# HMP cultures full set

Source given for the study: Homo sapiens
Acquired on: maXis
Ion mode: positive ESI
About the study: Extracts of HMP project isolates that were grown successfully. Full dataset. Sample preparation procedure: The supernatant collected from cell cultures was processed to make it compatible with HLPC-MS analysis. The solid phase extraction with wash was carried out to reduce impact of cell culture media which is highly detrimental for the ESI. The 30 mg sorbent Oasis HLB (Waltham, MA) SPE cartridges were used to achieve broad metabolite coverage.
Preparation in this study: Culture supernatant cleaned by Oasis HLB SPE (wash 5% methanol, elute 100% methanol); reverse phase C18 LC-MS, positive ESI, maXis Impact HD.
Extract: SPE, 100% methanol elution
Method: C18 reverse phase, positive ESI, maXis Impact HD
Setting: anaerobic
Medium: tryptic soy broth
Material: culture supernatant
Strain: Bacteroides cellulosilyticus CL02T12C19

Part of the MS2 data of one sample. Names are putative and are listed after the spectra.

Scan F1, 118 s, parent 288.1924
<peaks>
84.043  13 = C4H6NO+
84.080  5 = C5H10N+
86.097  100 = C5H12N+
106.049  5 = C3H8NO3+ (loss of C10H18N2O)
110.073  5
116.070  21 = C5H10NO2+ (loss of C8H16N2O2)
117.067  5
118.083  5
120.081  20 = C8H10N+ (loss of C5H16N2O4)
128.108  5 = C7H14NO+ (loss of C6H12N2O3)
129.103  38 = C6H13N2O+ (loss of C7H13NO3)
130.067  5
132.103  4
143.117  46 = C7H15N2O+ (loss of C6H11NO3)
144.120  6
157.098  16
158.098  5
171.113  30 = C8H15N2O2+ (loss of C5H11NO2)
175.109  23 = C10H13N3+•
177.112  3
183.089  3
195.115  4
217.077  4
217.131  5
226.160  3
229.097  5
245.129  12
</peaks>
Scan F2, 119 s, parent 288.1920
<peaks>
84.045  6 = C4H6NO+
86.096  100 = C5H12N+
87.100  7
101.071  4
106.050  3
116.071  9 = C5H10NO2+ (loss of C8H16N2O2)
118.086  12 = C5H12NO2+ (loss of C8H14N2O2)
120.081  20 = C8H10N+ (loss of C5H16N2O4)
121.086  4
128.108  11
129.102  27 = C6H13N2O+ (loss of C7H13NO3)
130.065  8 = C9H8N+ (loss of C4H18N2O4)
131.069  3
143.119  14 = C7H15N2O+ (loss of C6H11NO3)
144.124  4
153.067  4
157.097  8 = C7H13N2O2+ (loss of C6H13NO2)
171.114  13
175.108  22 = C7H15N2O3+ (loss of C6H11NO)
178.089  3
217.094  5
217.135  3
245.123  4
261.164  4
288.189  6 = precursor
</peaks>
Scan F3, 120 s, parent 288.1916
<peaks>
84.044  7 = C4H6NO+
86.096  100 = C5H12N+
87.099  8
106.048  6
116.071  11 = C5H10NO2+ (loss of C8H16N2O2)
118.085  12 = C5H12NO2+ (loss of C8H14N2O2)
120.081  10 = C8H10N+ (loss of C5H16N2O4)
128.106  3
129.102  19 = C6H13N2O+ (loss of C7H13NO3)
130.064  12 = C9H8N+ (loss of C4H18N2O4)
143.118  10 = C7H15N2O+ (loss of C6H11NO3)
157.096  6 = C7H13N2O2+ (loss of C6H13NO2)
171.113  22 = C8H15N2O2+ (loss of C5H11NO2)
175.107  22 = C7H15N2O3+ (loss of C6H11NO)
176.112  4
245.129  5
288.190  11 = precursor
</peaks>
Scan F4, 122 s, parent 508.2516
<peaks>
83.060  2 = C4H7N2+
86.096  8 = C5H12N+
93.044  2
110.071  47 = C5H8N3+
111.073  3
120.080  2 = C8H10N+
141.102  2 = C7H13N2O+
156.075  2
169.097  2
207.112  2 = C11H15N2O2+
209.105  2
227.115  17
256.132  2
391.210  7 = C18H27N6O4+ (loss of C4H7NO3)
419.204  13 = C19H27N6O5+ (loss of C3H7NO2)
420.208  3
437.207  3
490.241  2 = C22H32N7O6+ (loss of H2O)
508.252  100 = precursor
</peaks>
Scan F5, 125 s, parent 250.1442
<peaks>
79.056  4
86.095  5
91.053  4 = C7H7+ (loss of C7H13NO3)
107.047  4
110.067  4
118.065  11 = C8H8N+ (loss of C6H12O3)
119.073  28 = C8H9N+•
120.059  3
120.080  17 = C8H10N+ (loss of C6H10O3)
131.052  3
146.104  3
153.101  3
176.151  3
204.139  100 = C13H18NO+ (loss of CH2O2)
205.141  8
230.123  4
232.136  8
241.755  5
250.145  49 = precursor
</peaks>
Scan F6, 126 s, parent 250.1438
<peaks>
84.080  11 = C5H10N+ (loss of C9H10O3)
85.063  3
86.094  6
91.054  8 = C7H7+ (loss of C7H13NO3)
101.112  4
102.090  4
103.057  5
105.070  6 = C8H9+ (loss of C6H11NO3)
107.048  4
112.087  4
118.063  16
119.072  57 = C8H9N+•
120.079  18
129.071  4
129.103  5
130.069  4
131.049  3
156.079  6
158.086  3
169.115  3
176.143  3
186.129  8 = C13H16N+ (loss of CH2O2 + H2O)
204.139  100 = C13H18NO+ (loss of CH2O2)
205.138  28
207.072  4
232.134  4 = C14H18NO2+ (loss of H2O)
232.803  3
250.145  54 = precursor
</peaks>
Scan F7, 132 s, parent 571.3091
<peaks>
86.096  3
197.129  3
213.088  5
215.139  18 = C10H19N2O3+
230.114  100 = C9H16N3O4+
231.117  11
243.135  14
314.172  4
329.182  7
342.203  6
428.215  3
571.311  3 = precursor
</peaks>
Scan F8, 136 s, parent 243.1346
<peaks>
84.044  86 = C4H6NO+ (loss of C7H13NO3)
85.045  5
86.097  100 = C5H12N+ (loss of C6H7NO4)
87.101  8
110.075  3
130.051  7
132.101  76 = C6H14NO2+ (loss of C5H5NO2)
133.106  8
144.103  4
197.128  86 = C10H17N2O2+ (loss of CH2O2)
198.133  11
225.129  3
243.134  42 = precursor
</peaks>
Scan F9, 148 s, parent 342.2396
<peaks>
86.096  26 = C5H12N+
116.071  5 = C5H10NO2+
183.151  12
185.165  4
191.043  3
199.181  5 = C11H23N2O+ (loss of C6H9NO3)
211.144  13 = C11H19N2O2+ (loss of C6H13NO2)
229.155  100 = C11H21N2O3+ (loss of C6H11NO)
230.160  9
231.166  3
342.240  22 = precursor
</peaks>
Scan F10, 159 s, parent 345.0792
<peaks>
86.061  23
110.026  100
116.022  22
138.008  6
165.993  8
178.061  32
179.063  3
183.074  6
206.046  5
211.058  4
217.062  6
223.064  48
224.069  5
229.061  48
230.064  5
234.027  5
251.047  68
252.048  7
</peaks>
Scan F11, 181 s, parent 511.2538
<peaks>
130.064  32 = C9H8N+
158.059  3
227.117  56 = C14H15N2O+
228.119  7
229.155  20 = C11H21N2O3+
255.112  100 = C15H15N2O2+
256.116  15
283.108  49 = C16H15N2O3+
284.109  7
380.160  11 = C21H22N3O4+ (loss of C6H13NO2)
</peaks>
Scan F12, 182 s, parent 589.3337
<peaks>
86.096  6 = C5H12N+
132.102  3
133.038  5
134.023  12 = C7H4NO2+
151.050  43 = C7H7N2O2+
152.034  10 = C7H6NO3+
163.050  24 = C8H7N2O2+
177.103  6 = C10H13N2O+
183.147  3
184.078  10
219.113  30 = C12H15N2O2+
220.115  4
223.144  4
229.156  34 = C14H19N3+•
230.116  3
230.160  4
236.139  41 = C12H18N3O2+
237.128  9 = C17H17O+
263.135  4
264.134  32 = C13H18N3O3+
265.140  5
326.207  100 = C16H28N3O4+
327.211  18
</peaks>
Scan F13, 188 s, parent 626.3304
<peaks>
86.095  4
116.070  19 = C5H10NO2+
133.039  4
155.083  3
160.050  25 = C8H6N3O+
161.051  4
178.061  51 = C8H8N3O2+
179.062  4
183.149  42 = C10H19N2O+
188.048  18
189.047  3
206.056  33 = C9H8N3O3+
207.057  6
211.145  34 = C11H19N2O2+
212.146  5
229.158  10 = C16H21O+
255.126  3
273.134  100
274.137  19
301.130  36
302.128  10 = C19H16N3O+
326.207  65
327.212  13
360.193  5
398.183  46 = C20H24N5O4+
399.185  16
483.271  8
511.268  13
512.278  5
</peaks>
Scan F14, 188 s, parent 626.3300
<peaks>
116.070  14 = C5H10NO2+
132.055  4
160.050  25 = C8H6N3O+
178.061  37 = C8H8N3O2+
179.064  7
183.149  48 = C10H19N2O+
188.045  22 = C9H6N3O2+
206.056  42 = C9H8N3O3+
207.059  7
211.145  50
212.147  5
229.154  12 = C11H21N2O3+
255.116  5 = C20H15+
273.135  100 = C14H17N4O2+
274.136  17
301.130  34
302.137  4
326.208  51
327.208  17
344.185  3
398.182  59 = C20H24N5O4+
399.186  11
483.271  4
511.264  15 = C26H35N6O5+ (loss of C5H9NO2)
512.275  7
</peaks>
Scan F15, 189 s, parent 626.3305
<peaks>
116.072  24 = C5H10NO2+
160.051  24 = C8H6N3O+
161.052  4
178.061  39 = C8H8N3O2+
179.066  6
183.149  49 = C10H19N2O+
184.152  6
188.045  19 = C9H6N3O2+
206.057  45
207.061  6
211.144  79 = C11H19N2O2+
212.148  11
229.154  14 = C11H21N2O3+
230.160  3
245.120  4
258.078  3
273.135  98
274.137  18
301.129  59
302.133  17
326.209  100
327.212  21
370.182  5
383.228  3
398.182  89 = C20H24N5O4+
398.235  4
399.184  19
400.182  4
511.267  18
512.275  6
623.036  4
</peaks>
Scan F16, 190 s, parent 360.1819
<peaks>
103.039  31 = C4H7O3+
128.061  7
129.069  5 = C10H9+
155.077  19
156.080  34 = C11H10N+
157.078  5
167.070  20 = C9H11O3+ (loss of C11H15NO2)
168.079  26 = C12H10N+ (loss of C8H16O5)
170.096  10 = C12H12N+ (loss of C8H14O5)
180.081  11 = C13H10N+ (loss of C7H16O5)
181.090  5
182.096  9 = C13H12N+ (loss of C7H14O5)
183.075  7
183.106  7
185.086  14
186.085  5
194.096  15 = C14H12N+ (loss of C6H14O5)
198.087  5
214.085  20 = C13H12NO2+ (loss of C7H14O3)
224.140  9 = C13H20O3+•
254.154  9 = C17H20NO+ (loss of C3H6O4)
258.147  22 = C16H20NO2+ (loss of C4H6O3)
259.154  8
270.148  72 = C17H20NO2+ (loss of C3H6O3)
271.151  13
282.149  45 = C18H20NO2+ (loss of C2H6O3)
283.150  8
296.164  16 = C19H22NO2+ (loss of CH2O2 + H2O)
299.154  5
300.159  87 = C18H22NO3+ (loss of C2H4O2)
301.162  13
314.182  22
324.160  13 = C20H22NO3+ (loss of 2 H2O)
342.172  24
343.174  5
360.182  100 = precursor
</peaks>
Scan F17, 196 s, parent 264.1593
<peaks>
97.065  7 = C6H9O+ (loss of C9H13NO2)
103.052  6
120.079  100
125.982  6
128.070  7 = C6H10NO2+ (loss of C9H12O)
134.062  5
147.063  4
148.037  6
151.075  6 = C9H11O2+ (loss of C6H11NO)
166.087  74 = C9H12NO2+ (loss of C6H10O)
172.075  7
222.155  4
</peaks>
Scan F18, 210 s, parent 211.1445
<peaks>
84.082  2
86.097  20 = C5H12N+ (loss of C6H7NO2)
95.033  3
98.048  2
98.061  7
109.040  4 = C5H5N2O+ (loss of C6H14O)
110.055  3
114.091  10 = C6H12NO+ (loss of C5H7NO)
118.909  3
137.111  3
138.127  2 = C9H16N+ (loss of C2H3NO2)
154.073  4 = C7H10N2O2+•
155.082  4 = C7H11N2O2+ (loss of C4H8)
166.074  2
182.123  3
183.149  7 = C10H19N2O+ (loss of CO)
185.165  3
188.023  2
189.028  3
206.030  2
211.145  100 = precursor
</peaks>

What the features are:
F1 (288.1924): Likely formula C13H25N3O4 ([M+H]+, ion C13H26N3O4+).
Ranked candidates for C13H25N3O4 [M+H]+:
- Gly-Val-Leu, CC(C)CC(NC(=O)C(NC(=O)CN)C(C)C)C(=O)O (10%)
- Gly-Leu-Val, CC(C)CC(NC(=O)CN)C(=O)NC(C(=O)O)C(C)C (8%)
- Leu-Gly-Val, CC(C)CC(N)C(=O)NCC(=O)NC(C(=O)O)C(C)C (7%)
- Gly-Ile-Val, CCC(C)C(NC(=O)CN)C(=O)NC(C(=O)O)C(C)C (6%)
- Gly-Val-Ile, CCC(C)C(NC(=O)C(NC(=O)CN)C(C)C)C(=O)O (5%)
- not listed (64%)
F2 (288.1920): Likely formula C13H25N3O4 ([M+H]+, ion C13H26N3O4+). Likely class: Polypeptides.
Ranked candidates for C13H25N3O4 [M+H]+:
- Leu-Gly-Val, CC(C)CC(N)C(=O)NCC(=O)NC(C(=O)O)C(C)C (28%)
- Ile-Gly-Val, CCC(C)C(N)C(=O)NCC(=O)NC(C(=O)O)C(C)C (17%)
- not listed (55%)
F3 (288.1916): Likely formula C13H25N3O4 ([M+H]+, ion C13H26N3O4+). Likely class: Polypeptides.
Ranked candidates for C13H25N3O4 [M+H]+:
- Leu-Gly-Val, CC(C)CC(N)C(=O)NCC(=O)NC(C(=O)O)C(C)C (28%)
- Ile-Gly-Val, CCC(C)C(N)C(=O)NCC(=O)NC(C(=O)O)C(C)C (17%)
- not listed (55%)
F4 (508.2516): Likely formula C22H33N7O7 ([M+H]+, ion C22H34N7O7+). Likely class: Polypeptides.
Ranked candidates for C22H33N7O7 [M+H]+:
- CCC(C)C(NC(=O)CNC(=O)C1CCC(=O)N1)C(=O)NC(Cc1cnc[nH]1)C(=O)NC(C)C(=O)O (in silico) (21%)
- not listed (79%)
F5 (250.1442): The ion is C14H20NO3+.
F6 (250.1438): The ion is C14H20NO3+. Likely class: Carboxylic acids and derivatives.
F7 (571.3091): Likely formula C25H42N6O9 ([M+H]+, ion C25H43N6O9+). Likely class: Polypeptides.
Ranked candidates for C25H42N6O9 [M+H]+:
- CCC(C)C(NC(=O)C(N)CCC(=O)O)C(=O)NC(C(=O)N1CCCC1C(=O)NC(CC(N)=O)C(=O)O)C(C)C (49%)
- not listed (51%)
F8 (243.1346): Level 3: related to the [M+H]+ ion of Pyroglutamylvaline, CC(C)C(NC(=O)C1CCC(=O)N1)C(=O)O, with +CH2 (+14.0157 Da). That gives C11H18N2O4 ([M+H]+). Suggests one more CH2 (methylated form or homolog). The link is tentative.
F9 (342.2396): diprotin A, CCC(C)C(N)C(=O)N1CCCC1C(=O)NC(C(=O)O)C(C)CC or a close isomer (C17H31N3O4, [M+H]+). Likely class: Carboxylic acids and derivatives.
Ranked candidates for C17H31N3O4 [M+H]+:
- diprotin A, CCC(C)C(N)C(=O)N1CCCC1C(=O)NC(C(=O)O)C(C)CC (19%)
- Leu-Pro-Ile, CCC(C)C(NC(=O)C1CCCN1C(=O)C(N)CC(C)C)C(=O)O (7%)
- Ile-Pro-Leu, CCC(C)C(N)C(=O)N1CCCC1C(=O)NC(CC(C)C)C(=O)O (6%)
- Leu-Pro-Leu, CC(C)CC(N)C(=O)N1CCCC1C(=O)NC(CC(C)C)C(=O)O (5%)
- not listed (63%)
F10 (345.0792): Unassigned.
F11 (511.2538): Likely formula C27H34N4O6 ([M+H]+, ion C27H35N4O6+).
F12 (589.3337): Likely formula C29H44N6O7 ([M+H]+, ion C29H45N6O7+).
F13 (626.3304): Likely formula C31H43N7O7 ([M+H]+, ion C31H44N7O7+). Likely class: Carboxylic acids and derivatives.
F14 (626.3300): Likely formula C31H43N7O7 ([M+H]+, ion C31H44N7O7+). Likely class: Carboxylic acids and derivatives.
F15 (626.3305): Likely formula C31H43N7O7 ([M+H]+, ion C31H44N7O7+). Likely class: Carboxylic acids and derivatives.
F16 (360.1819): Likely formula C20H25NO5 ([M+H]+, ion C20H26NO5+).
F17 (264.1593): Likely formula C15H21NO3 ([M+H]+, ion C15H22NO3+). Likely class: Carboxylic acids and derivatives.
Ranked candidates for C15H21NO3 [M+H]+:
- Phe-C6:0, CCCCCC(=O)NC(Cc1ccccc1)C(=O)O (27%)
- 2-(4-methylpentanoylamino)-3-phenylpropanoic acid, CC(C)CCC(=O)NC(Cc1ccccc1)C(=O)O (16%)
- 4-(octanoylamino)benzoic acid, CCCCCCCC(=O)Nc1ccc(C(=O)O)cc1 (6%)
- not listed (51%)
F18 (211.1445): Cyclo(proline-leucine), CC(C)CC1NC(=O)C2CCCN2C1=O or a close isomer (C11H18N2O2, [M+H]+). Likely class: Carboxylic acids and derivatives.
Ranked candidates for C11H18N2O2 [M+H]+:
- Cyclo(proline-leucine), CC(C)CC1NC(=O)C2CCCN2C1=O (43%)
- CCCCC1NC(=O)C2CCCN2C1=O (8%)
- not listed (49%)
